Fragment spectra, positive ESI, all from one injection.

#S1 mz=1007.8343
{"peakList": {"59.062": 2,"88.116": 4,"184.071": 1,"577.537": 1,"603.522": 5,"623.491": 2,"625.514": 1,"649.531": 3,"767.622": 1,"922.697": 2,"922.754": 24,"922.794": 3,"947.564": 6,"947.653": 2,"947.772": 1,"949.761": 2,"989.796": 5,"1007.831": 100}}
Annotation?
No annotation. Retention 565 s.

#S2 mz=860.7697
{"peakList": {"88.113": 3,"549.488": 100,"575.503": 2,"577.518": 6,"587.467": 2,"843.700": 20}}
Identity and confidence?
C54H102NO6+; most likely C54H98O6 as [M+NH4]+. No structure assigned. Class: Glycerolipids. Confidence 0.95. Retention 581 s.
Annotated peaks: 577.518: C37H69O4+; 549.488: C35H65O4+

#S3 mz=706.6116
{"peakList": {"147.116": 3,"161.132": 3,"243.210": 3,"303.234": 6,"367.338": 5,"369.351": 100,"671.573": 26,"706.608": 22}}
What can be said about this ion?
[M+NH4]+ of CE 20:4;O, C47H76O3. Confidence 0.99. Retention 556 s.
Annotated peaks: 706.608: C47H80NO3+ precursor; 671.573: C47H75O2+ (loss of H2O + NH3); 369.351: C27H45+; 367.338: C27H43+; 303.234: C20H31O2+

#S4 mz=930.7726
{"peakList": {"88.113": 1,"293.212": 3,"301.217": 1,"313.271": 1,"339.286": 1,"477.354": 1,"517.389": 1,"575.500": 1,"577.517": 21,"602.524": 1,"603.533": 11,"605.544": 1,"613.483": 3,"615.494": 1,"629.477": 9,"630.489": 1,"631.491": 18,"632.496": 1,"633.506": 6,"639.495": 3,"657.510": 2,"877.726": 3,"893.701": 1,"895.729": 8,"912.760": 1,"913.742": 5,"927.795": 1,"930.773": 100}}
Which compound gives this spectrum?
Ion formula probably C57H104NO8+. Retention 546 s.
Annotated peaks: 930.773: C57H104NO8+ precursor; 913.742: C57H101O8+ (loss of NH3); 877.726: C57H97O6+ (loss of 2 H2O + NH3); 657.510: C41H69O6+; 633.506: C39H69O6+; 631.491: C39H67O6+; 630.489: C35H68NO8+; 629.477: C39H65O6+; 613.483: C39H65O5+; 603.533: C39H71O4+; 577.517: C37H69O4+; 575.500: C37H67O4+; 517.389: C32H53O5+; 293.212: C18H29O3+

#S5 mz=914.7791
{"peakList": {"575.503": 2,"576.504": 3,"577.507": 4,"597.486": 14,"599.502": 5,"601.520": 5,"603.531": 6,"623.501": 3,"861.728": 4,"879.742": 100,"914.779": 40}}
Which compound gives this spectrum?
C57H104NO7+; most likely C57H100O7 as [M+NH4]+. No structure assigned. Confidence 0.98. Retention 548 s.
Annotated peaks: 914.779: C57H104NO7+ precursor; 879.742: C57H99O6+ (loss of H2O + NH3); 603.531: C39H71O4+; 601.520: C39H69O4+; 599.502: C39H67O4+; 597.486: C39H65O4+

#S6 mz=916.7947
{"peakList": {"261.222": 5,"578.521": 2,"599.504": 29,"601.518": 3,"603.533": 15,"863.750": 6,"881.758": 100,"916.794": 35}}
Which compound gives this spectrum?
Ion formula probably C57H106NO7+. Retention 559 s.
Annotated peaks: 916.794: C57H106NO7+ precursor; 881.758: C57H101O6+ (loss of H2O + NH3); 863.750: C57H99O5+ (loss of 2 H2O + NH3); 603.533: C39H71O4+; 599.504: C39H67O4+; 261.222: C18H29O+

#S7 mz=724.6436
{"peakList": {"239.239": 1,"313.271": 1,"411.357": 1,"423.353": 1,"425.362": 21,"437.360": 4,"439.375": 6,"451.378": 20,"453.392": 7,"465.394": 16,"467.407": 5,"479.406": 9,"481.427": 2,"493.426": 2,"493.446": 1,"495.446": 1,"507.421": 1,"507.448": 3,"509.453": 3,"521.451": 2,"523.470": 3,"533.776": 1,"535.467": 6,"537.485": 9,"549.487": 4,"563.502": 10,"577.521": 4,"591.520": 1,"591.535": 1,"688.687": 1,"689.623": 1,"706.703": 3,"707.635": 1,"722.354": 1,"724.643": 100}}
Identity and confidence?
triacylglycerol; TG 41:1; C44H82O6; [M+NH4]+. Retention 563 s.
Annotated peaks: 724.643: C44H86NO6+ precursor; 591.535: C38H71O4+; 577.521: C37H69O4+; 563.502: C36H67O4+; 549.487: C35H65O4+; 537.485: C34H65O4+; 523.470: C33H63O4+; 509.453: C32H61O4+; 493.426: C31H57O4+; 481.427: C30H57O4+; 479.406: C30H55O4+; 467.407: C29H55O4+; 465.394: C29H53O4+; 453.392: C28H53O4+; 451.378: C28H51O4+; 439.375: C27H51O4+; 437.360: C27H49O4+; 425.362: C26H49O4+

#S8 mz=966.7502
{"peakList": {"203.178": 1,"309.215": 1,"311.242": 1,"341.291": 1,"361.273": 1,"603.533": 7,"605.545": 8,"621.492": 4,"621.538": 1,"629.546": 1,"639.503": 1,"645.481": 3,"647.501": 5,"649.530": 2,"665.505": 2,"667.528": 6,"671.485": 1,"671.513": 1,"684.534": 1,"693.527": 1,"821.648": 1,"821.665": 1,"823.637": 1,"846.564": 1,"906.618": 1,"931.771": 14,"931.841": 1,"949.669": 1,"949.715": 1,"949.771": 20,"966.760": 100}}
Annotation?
Level 3: TG 60:13 | C63H96O6 | [M+NH4]+. Retention 582 s.
Annotated peaks: 966.760: C63H100NO6+ precursor; 667.528: C43H71O5+; 665.505: C42H67NO5+•; 649.530: C47H69O+; 647.501: C43H67O4+; 621.538: C46H69+; 603.533: C39H71O4+

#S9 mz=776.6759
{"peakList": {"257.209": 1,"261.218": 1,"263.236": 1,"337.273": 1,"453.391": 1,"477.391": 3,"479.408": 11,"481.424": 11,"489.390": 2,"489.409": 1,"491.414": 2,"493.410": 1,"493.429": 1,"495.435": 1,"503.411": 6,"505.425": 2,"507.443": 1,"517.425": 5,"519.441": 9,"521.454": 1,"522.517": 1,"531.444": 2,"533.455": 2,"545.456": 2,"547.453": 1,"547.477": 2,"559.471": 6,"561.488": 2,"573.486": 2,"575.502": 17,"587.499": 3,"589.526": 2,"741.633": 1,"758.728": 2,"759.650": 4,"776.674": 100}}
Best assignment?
Level 3: TG 45:3 | C48H86O6 | [M+NH4]+. Retention 572 s.
Annotated peaks: 776.674: C48H90NO6+ precursor; 759.650: C48H87O6+ (loss of NH3); 587.499: C38H67O4+; 575.502: C37H67O4+; 573.486: C37H65O4+; 561.488: C36H65O4+; 559.471: C36H63O4+; 545.456: C35H61O4+; 533.455: C34H61O4+; 531.444: C34H59O4+; 521.454: C33H61O4+; 519.441: C33H59O4+; 517.425: C33H57O4+; 507.443: C32H59O4+; 505.425: C32H57O4+; 503.411: C32H55O4+; 489.390: C31H53O4+; 481.424: C30H57O4+; 479.408: C30H55O4+; 477.391: C30H53O4+; 453.391: C28H53O4+; 337.273: C21H37O3+; 263.236: C18H31O+

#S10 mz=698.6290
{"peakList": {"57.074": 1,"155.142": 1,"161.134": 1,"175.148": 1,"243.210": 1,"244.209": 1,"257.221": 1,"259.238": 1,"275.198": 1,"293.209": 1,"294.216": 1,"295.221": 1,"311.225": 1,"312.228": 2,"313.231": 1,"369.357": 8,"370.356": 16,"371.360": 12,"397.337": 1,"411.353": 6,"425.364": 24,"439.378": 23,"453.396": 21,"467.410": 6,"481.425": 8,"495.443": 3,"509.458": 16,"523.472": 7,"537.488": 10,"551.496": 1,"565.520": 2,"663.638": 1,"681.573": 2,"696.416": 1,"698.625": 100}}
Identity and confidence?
[M+NH4]+ of TG 39:0, C42H80O6 (rule-based lipid annotation). Only the total of carbons and double bonds is known. Retention 558 s.
Annotated peaks: 698.625: C42H84NO6+ precursor; 565.520: C36H69O4+; 537.488: C34H65O4+; 523.472: C33H63O4+; 509.458: C32H61O4+; 495.443: C31H59O4+; 481.425: C30H57O4+; 467.410: C29H55O4+; 453.396: C28H53O4+; 439.378: C27H51O4+; 425.364: C26H49O4+

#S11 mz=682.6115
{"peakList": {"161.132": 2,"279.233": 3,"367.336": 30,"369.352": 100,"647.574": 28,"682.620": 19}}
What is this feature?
[M+NH4]+ of CE 18:2;O, C45H76O3. Confidence 0.96. Retention 558 s.
Annotated peaks: 682.620: C45H80NO3+ precursor; 647.574: C45H75O2+ (loss of H2O + NH3); 369.352: C27H45+; 367.336: C27H43+

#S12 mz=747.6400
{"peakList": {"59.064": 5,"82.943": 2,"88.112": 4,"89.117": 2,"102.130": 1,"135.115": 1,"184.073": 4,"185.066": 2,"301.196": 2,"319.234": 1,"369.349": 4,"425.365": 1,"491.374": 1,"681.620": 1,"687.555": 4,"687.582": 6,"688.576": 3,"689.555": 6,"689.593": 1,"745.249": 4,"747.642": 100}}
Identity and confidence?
[M+H]+ of SM 37:0;O2, C42H87N2O6P (rule-based lipid annotation). Retention 556 s.
Annotated peaks: 747.642: C42H88N2O6P+ precursor; 689.593: C39H82N2O5P+ (loss of C3H6O); 689.555: C38H78N2O6P+ (loss of C4H10); 687.582: C39H80N2O5P+ (loss of C3H8O); 369.349: C22H45N2O2+; 184.073: C5H15NO4P+; 88.112: C5H14N+

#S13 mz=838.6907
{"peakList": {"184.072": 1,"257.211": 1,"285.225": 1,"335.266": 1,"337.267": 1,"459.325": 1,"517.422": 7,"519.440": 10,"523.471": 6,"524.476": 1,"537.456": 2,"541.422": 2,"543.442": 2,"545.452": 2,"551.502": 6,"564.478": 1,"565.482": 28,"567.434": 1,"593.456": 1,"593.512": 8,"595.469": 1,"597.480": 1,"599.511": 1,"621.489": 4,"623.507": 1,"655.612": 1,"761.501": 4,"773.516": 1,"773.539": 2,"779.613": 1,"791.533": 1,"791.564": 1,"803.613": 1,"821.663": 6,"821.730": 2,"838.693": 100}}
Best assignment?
Level 3: TG 50:7 | C53H88O6 | [M+NH4]+. Retention 563 s.
Annotated peaks: 838.693: C53H92NO6+ precursor; 821.663: C53H89O6+ (loss of NH3); 621.489: C41H65O4+; 595.469: C39H63O4+; 593.512: C37H69O5+; 565.482: C35H65O5+; 551.502: C35H67O4+; 543.442: C35H59O4+; 541.422: C35H57O4+; 523.471: C33H63O4+; 519.440: C33H59O4+; 517.422: C33H57O4+

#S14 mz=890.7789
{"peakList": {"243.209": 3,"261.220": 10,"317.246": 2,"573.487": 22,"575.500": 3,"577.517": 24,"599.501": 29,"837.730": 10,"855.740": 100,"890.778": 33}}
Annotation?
C55H104NO7+; most likely C55H100O7 as [M+NH4]+. No structure assigned. Class: Glycerolipids. Confidence 0.99. Retention 557 s.
Annotated peaks: 890.778: C55H104NO7+ precursor; 855.740: C55H99O6+ (loss of H2O + NH3); 837.730: C55H97O5+ (loss of 2 H2O + NH3); 577.517: C37H69O4+; 573.487: C37H65O4+; 261.220: C18H29O+

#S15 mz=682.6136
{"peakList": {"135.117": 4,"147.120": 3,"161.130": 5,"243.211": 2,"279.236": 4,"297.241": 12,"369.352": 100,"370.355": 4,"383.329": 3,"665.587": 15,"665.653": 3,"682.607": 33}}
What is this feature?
[M+NH4]+ of CE 18:2;O, C45H76O3. Confidence 0.97. Retention 581 s.
Annotated peaks: 682.607: C45H80NO3+ precursor; 665.587: C45H77O3+ (loss of NH3); 369.352: C27H45+; 297.241: C18H33O3+; 135.117: C10H15+

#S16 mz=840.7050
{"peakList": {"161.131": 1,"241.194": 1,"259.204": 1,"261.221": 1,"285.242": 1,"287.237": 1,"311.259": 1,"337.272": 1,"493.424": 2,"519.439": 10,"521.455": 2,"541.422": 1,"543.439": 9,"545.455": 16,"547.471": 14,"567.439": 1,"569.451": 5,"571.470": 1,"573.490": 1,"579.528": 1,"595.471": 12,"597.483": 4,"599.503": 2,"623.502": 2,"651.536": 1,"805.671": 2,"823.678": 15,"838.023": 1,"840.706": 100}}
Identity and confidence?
[M+NH4]+ of TG 50:6, C53H90O6 (rule-based lipid annotation). Sum composition; the individual chains are not resolved. Retention 575 s.
Annotated peaks: 840.706: C53H94NO6+ precursor; 823.678: C53H91O6+ (loss of NH3); 805.671: C53H89O5+ (loss of H2O + NH3); 651.536: C43H71O4+; 623.502: C41H67O4+; 599.503: C39H67O4+; 595.471: C39H63O4+; 573.490: C37H65O4+; 571.470: C37H63O4+; 567.439: C37H59O4+; 547.471: C35H63O4+; 545.455: C35H61O4+; 543.439: C35H59O4+; 541.422: C35H57O4+; 521.455: C33H61O4+; 519.439: C33H59O4+; 493.424: C31H57O4+; 337.272: C21H37O3+; 285.242: C17H33O3+; 261.221: C18H29O+; 259.204: C18H27O+; 241.194: C18H25+

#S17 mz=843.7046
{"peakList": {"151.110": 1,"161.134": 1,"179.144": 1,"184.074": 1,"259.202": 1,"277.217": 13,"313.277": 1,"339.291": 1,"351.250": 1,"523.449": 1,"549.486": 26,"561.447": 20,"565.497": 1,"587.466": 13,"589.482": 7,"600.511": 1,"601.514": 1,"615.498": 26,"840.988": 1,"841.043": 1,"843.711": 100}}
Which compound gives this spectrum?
The ion is C53H95O7+. This ion alone may not settle the call. Confidence 0.92. Retention 548 s.
Annotated peaks: 843.711: C53H95O7+ precursor; 615.498: C39H67O5+; 589.482: C37H65O5+; 587.466: C37H63O5+; 561.447: C35H61O5+; 549.486: C35H65O4+; 277.217: C18H29O2+

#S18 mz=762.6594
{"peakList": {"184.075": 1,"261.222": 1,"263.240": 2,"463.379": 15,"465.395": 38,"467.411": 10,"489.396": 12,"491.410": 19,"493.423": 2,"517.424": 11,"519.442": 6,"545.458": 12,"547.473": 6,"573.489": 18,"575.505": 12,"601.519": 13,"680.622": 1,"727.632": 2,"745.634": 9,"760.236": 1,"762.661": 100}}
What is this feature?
Level 3: TG 44:3 | C47H84O6 | [M+NH4]+. Retention 558 s.
Annotated peaks: 762.661: C47H88NO6+ precursor; 745.634: C47H85O6+ (loss of NH3); 601.519: C39H69O4+; 575.505: C37H67O4+; 573.489: C37H65O4+; 547.473: C35H63O4+; 545.458: C35H61O4+; 519.442: C33H59O4+; 517.424: C33H57O4+; 493.423: C31H57O4+; 491.410: C31H55O4+; 489.396: C31H53O4+; 467.411: C29H55O4+; 465.395: C29H53O4+; 463.379: C29H51O4+

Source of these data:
Source: Homo sapiens
Material: plasma
Project: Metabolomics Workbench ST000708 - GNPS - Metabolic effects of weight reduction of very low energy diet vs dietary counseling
Keywords: Metabolomics Workbench, ST000708, MS analysis
MassIVE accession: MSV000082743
